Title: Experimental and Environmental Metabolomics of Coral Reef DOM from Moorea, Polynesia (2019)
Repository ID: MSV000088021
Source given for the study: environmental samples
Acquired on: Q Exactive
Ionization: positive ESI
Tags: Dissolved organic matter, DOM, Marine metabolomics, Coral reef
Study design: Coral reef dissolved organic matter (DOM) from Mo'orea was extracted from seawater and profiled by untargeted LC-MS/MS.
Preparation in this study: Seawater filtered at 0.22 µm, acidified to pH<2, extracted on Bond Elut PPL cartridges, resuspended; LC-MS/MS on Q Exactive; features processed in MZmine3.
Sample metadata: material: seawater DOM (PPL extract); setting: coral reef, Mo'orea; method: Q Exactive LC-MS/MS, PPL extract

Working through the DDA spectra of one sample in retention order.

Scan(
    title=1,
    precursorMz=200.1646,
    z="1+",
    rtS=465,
    peak_list=[(81.0701,100,"C6H9+"),(85.0649,52,"C5H9O+"),(91.0543,10,"C7H7+"),(95.0856,97,"C7H11+"),(97.0648,8,"C6H9O+"),(99.0805,9,"C6H11O+"),(105.0699,15,"C8H9+ loss of C3H13NO2"),(119.0856,16,"C9H11+ loss of C2H11NO2"),(121.1012,13,"C9H13+ loss of C2H9NO2"),(123.1168,16,"C9H15+ loss of C2H7NO2"),(137.1325,9,"C10H17+ loss of CH5NO2"),(147.1169,59,"C11H15+ loss of 2 H2O + NH3"),(165.1275,40,"C11H17O+ loss of H2O + NH3"),(183.1380,18,"C11H19O2+ loss of NH3")]
)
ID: The ion is C11H22NO2+.

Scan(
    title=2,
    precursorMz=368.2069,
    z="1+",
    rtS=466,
    peak_list=[(121.1013,13,"C9H13+"),(245.1539,20,"C16H21O2+"),(259.1693,19,"C17H23O2+"),(269.1537,16,"C18H21O2+ loss of CH9NO4"),(273.1489,17,"C17H21O3+ loss of C2H9NO3"),(287.1644,34,"C18H23O3+ loss of CH7NO3"),(305.1750,38,"C18H25O4+ loss of CH5NO2"),(309.1698,14,"C17H25O5+ loss of C2H5NO"),(315.1592,32,"C19H23O4+ loss of 2 H2O + NH3"),(315.1962,18),(319.1539,14,"C18H23O5+ loss of CH7NO"),(333.1697,72,"C19H25O5+ loss of H2O + NH3"),(333.2065,22),(351.1803,100,"C19H27O6+ loss of NH3")]
)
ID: C19H30NO6+; most likely C19H26O6 as [M+NH4]+. No structure assigned.

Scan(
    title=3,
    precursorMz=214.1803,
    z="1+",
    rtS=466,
    peak_list=[(79.0545,9,"C6H7+"),(81.0701,48,"C6H9+"),(91.0543,17,"C7H7+"),(95.0856,20,"C7H11+"),(105.0700,18,"C8H9+"),(119.0856,21,"C9H11+ loss of C3H13NO2"),(121.1013,14,"C9H13+ loss of C3H11NO2"),(123.1169,12,"C9H15+ loss of C3H9NO2"),(147.1169,36,"C11H15+ loss of CH9NO2"),(165.1277,15,"C11H17O+ loss of CH7NO"),(172.0758,8),(182.1541,23,"C11H20NO+ loss of CH4O"),(197.1537,16,"C12H21O2+ loss of NH3"),(214.1802,100,"C12H24NO2+ precursor")]
)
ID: The ion is C12H24NO2+.

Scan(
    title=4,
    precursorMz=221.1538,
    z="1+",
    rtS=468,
    peak_list=[(95.0492,24,"C6H7O+"),(105.0699,19,"C8H9+"),(119.0856,18,"C9H11+"),(121.1012,23,"C9H13+"),(123.0804,22,"C8H11O+ loss of C6H10O"),(133.1012,17,"C10H13+ loss of C4H8O2"),(145.1012,54,"C11H13+ loss of C3H8O2"),(161.0421,30),(161.0961,17,"C11H13O+ loss of C3H8O"),(161.1325,19,"C12H17+ loss of C2H4O2"),(163.1118,100,"C11H15O+ loss of C3H6O"),(203.1065,13),(203.1431,23,"C14H19O+ loss of H2O"),(221.1533,43,"C14H21O2+ precursor")]
)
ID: The ion is C14H21O2+.

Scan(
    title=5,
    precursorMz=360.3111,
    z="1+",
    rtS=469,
    peak_list=[(88.0758,4,"C4H10NO+"),(102.0914,2,"C5H12NO+"),(106.0863,2,"C4H12NO2+"),(111.1169,3,"C8H15+"),(214.1803,10,"C12H24NO2+"),(232.1909,50,"C12H26NO3+"),(342.3008,9,"C20H40NO3+ loss of H2O"),(360.3112,100,"C20H42NO4+ precursor")]
)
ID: The ion is C20H42NO4+.

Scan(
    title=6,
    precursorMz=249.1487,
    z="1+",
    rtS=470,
    peak_list=[(95.0492,94,"C6H7O+"),(107.0856,18,"C8H11+"),(111.0441,28,"C6H7O2+"),(115.0754,17,"C6H11O2+"),(119.0856,16,"C9H11+"),(123.0804,16,"C8H11O+"),(133.1012,14,"C10H13+"),(145.1012,15,"C11H13+"),(157.0497,20),(189.0910,20,"C12H13O2+ loss of C3H8O"),(189.1274,18,"C13H17O+ loss of C2H4O2"),(203.1431,17,"C14H19O+ loss of CH2O2"),(231.1382,39,"C15H19O2+ loss of H2O"),(249.1486,100,"C15H21O3+ precursor")]
)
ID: The ion is C15H21O3+.

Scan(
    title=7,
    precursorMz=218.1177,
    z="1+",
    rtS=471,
    peak_list=[(97.0648,6,"C6H9O+"),(125.0598,15,"C7H9O2+ loss of C6H7N"),(143.0730,6),(146.0601,98,"C9H8NO+ loss of C4H8O"),(156.0738,5),(158.0964,38,"C11H12N+ loss of C2H4O2"),(168.0809,9,"C12H10N+ loss of CH6O2"),(174.0843,5),(186.0914,100,"C12H12NO+ loss of CH4O"),(200.1070,12,"C13H14NO+ loss of H2O"),(218.1177,40,"C13H16NO2+ precursor")]
)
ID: C13H16NO2+; most likely C13H15NO2 as [M+H]+. No structure assigned.

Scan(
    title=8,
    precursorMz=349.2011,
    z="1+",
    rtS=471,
    peak_list=[(107.0856,30,"C8H11+"),(109.0649,23,"C7H9O+"),(119.0857,26,"C9H11+"),(121.1012,24,"C9H13+"),(133.1010,23,"C10H13+"),(145.1013,25,"C11H13+"),(157.1014,23,"C12H13+"),(271.1693,23,"C18H23O2+ loss of C2H6O3"),(285.1851,35,"C19H25O2+ loss of CH2O2 + H2O"),(303.1956,26,"C19H27O3+ loss of CH2O2"),(313.1801,42,"C20H25O3+ loss of 2 H2O"),(331.1541,25),(331.1908,100,"C20H27O4+ loss of H2O"),(349.2006,71,"C20H29O5+ precursor")]
)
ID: The ion is C20H29O5+.
